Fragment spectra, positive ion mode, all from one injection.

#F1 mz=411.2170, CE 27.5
69.0708 ... 7 "C5H9+"
81.0704 ... 7 "C6H9+"
129.0702 ... 8 "C10H9+"
131.0860 ... 7 "C10H11+"
137.0600 ... 100 "C8H9O2+"
149.0599 ... 14 "C9H9O2+"
151.0754 ... 10 "C9H11O2+"
157.0647 ... 6 "C11H9O+"
163.0758 ... 7 "C10H11O2+"
174.0682 ... 16 "C11H10O2+•"
189.0913 ... 59 "C12H13O2+"
201.0909 ... 28 "C13H13O2+"
205.1225 ... 26 "C13H17O2+"
240.0784 ... 7
268.0736 ... 6
283.0981 ... 24 "C17H15O4+"
295.0974 ... 12 "C18H15O4+"
325.1440 ... 16 "C20H21O4+ (loss of C5H10O)"
337.1435 ... 16 "C21H21O4+ (loss of C4H10O)"
351.1587 ... 20
355.1553 ... 17 "C21H23O5+ (loss of C4H8)"
393.2058 ... 23 "C25H29O4+ (loss of H2O)"
Best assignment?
Ion formula C25H31O5+; adduct and structure open. (p = 0.99).

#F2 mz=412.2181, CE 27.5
57.0344 ... 24 "C3H5O+"
61.0293 ... 5 "C2H5O2+"
69.0344 ... 73 "C4H5O+"
71.0499 ... 6 "C4H7O+"
72.0816 ... 5
81.0342 ... 5 "C5H5O+"
82.0659 ... 10
85.0291 ... 75 "C4H5O2+"
87.0448 ... 46 "C4H7O2+"
97.0290 ... 64 "C5H5O2+"
109.0288 ... 5 "C6H5O2+"
115.0394 ... 87 "C5H7O3+"
127.0393 ... 16 "C6H7O3+"
128.0709 ... 57
133.0498 ... 100 "C5H9O4+"
142.0865 ... 7
145.0498 ... 27 "C6H9O4+"
150.0762 ... 12 "C5H12NO4+"
163.0606 ... 10 "C6H11O5+"
167.1071 ... 6 "C10H15O2+"
188.0913 ... 5 "C8H14NO4+"
259.0812 ... 6
Annotation?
Ion formula C17H34NO10+; adduct and structure open. Likely class: Fatty Acyls. (p = 1.00).

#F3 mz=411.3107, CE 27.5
55.0551 ... 20 "C4H7+"
67.0550 ... 32 "C5H7+"
69.0707 ... 24 "C5H9+"
79.0549 ... 26 "C6H7+"
81.0706 ... 78 "C6H9+"
83.0862 ... 16 "C6H11+"
85.0653 ... 9 "C5H9O+"
91.0549 ... 27 "C7H7+"
93.0706 ... 35 "C7H9+"
95.0861 ... 94 "C7H11+"
97.0654 ... 14 "C6H9O+"
99.0807 ... 10 "C6H11O+"
105.0703 ... 55 "C8H9+"
107.0860 ... 15 "C8H11+"
109.1017 ... 10 "C8H13+"
119.0860 ... 45 "C9H11+"
121.1013 ... 17 "C9H13+"
133.1015 ... 32 "C10H13+"
135.1173 ... 19 "C10H15+"
137.1328 ... 16 "C10H17+"
161.1326 ... 100 "C12H17+"
179.1432 ... 83 "C12H19O+"
Annotation?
Ion C24H43O5+, likely [M+H]+ of C24H42O5; structure open. (p = 0.76).

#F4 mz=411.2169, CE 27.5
69.0709 ... 8 "C5H9+"
84.9604 ... 9
129.0698 ... 11 "C10H9+"
131.0856 ... 9 "C10H11+"
135.0444 ... 28 "C8H7O2+"
137.0599 ... 100 "C8H9O2+"
149.0598 ... 7 "C9H9O2+"
151.0756 ... 22 "C9H11O2+"
157.0653 ... 8 "C11H9O+"
159.0809 ... 7 "C11H11O+"
174.0679 ... 24 "C11H10O2+•"
189.0912 ... 80 "C12H13O2+"
201.0911 ... 29 "C13H13O2+"
205.1224 ... 9 "C13H17O2+"
283.0964 ... 16 "C17H15O4+"
293.1177 ... 8 "C19H17O3+"
325.1437 ... 19 "C20H21O4+ (loss of C5H10O)"
337.1433 ... 7 "C21H21O4+ (loss of C4H10O)"
343.1541 ... 12 "C20H23O5+ (loss of C5H8)"
351.1587 ... 8
355.1541 ... 11 "C21H23O5+ (loss of C4H8)"
393.2050 ... 12
Annotation?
Ion formula C25H31O5+; adduct and structure open. (p = 0.99).

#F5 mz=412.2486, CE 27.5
68.0504 ... 2
70.0659 ... 9 "C4H8N+"
72.0816 ... 5 "C4H10N+"
81.0706 ... 4 "C6H9+"
103.0548 ... 3
106.0655 ... 1
114.0556 ... 2
116.0710 ... 4 "C5H10NO2+"
131.0494 ... 13 "C9H7O+"
137.0600 ... 9 "C8H9O2+"
146.0361 ... 3
147.0440 ... 2
161.0598 ... 13 "C10H9O2+"
163.0755 ... 3
175.0755 ... 3
216.1021 ... 4
217.1090 ... 2
230.1177 ... 2
261.0986 ... 2
276.1233 ... 100 "C15H18NO4+"
324.3262 ... 5
395.3997 ... 3
What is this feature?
Ion formula C25H34NO4+; adduct and structure open. Likely class: Carboxylic acids and derivatives. (p = 0.92).

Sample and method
Species named by the depositors: Zanthoxylum armatum
Instrument: Q Exactive
Study: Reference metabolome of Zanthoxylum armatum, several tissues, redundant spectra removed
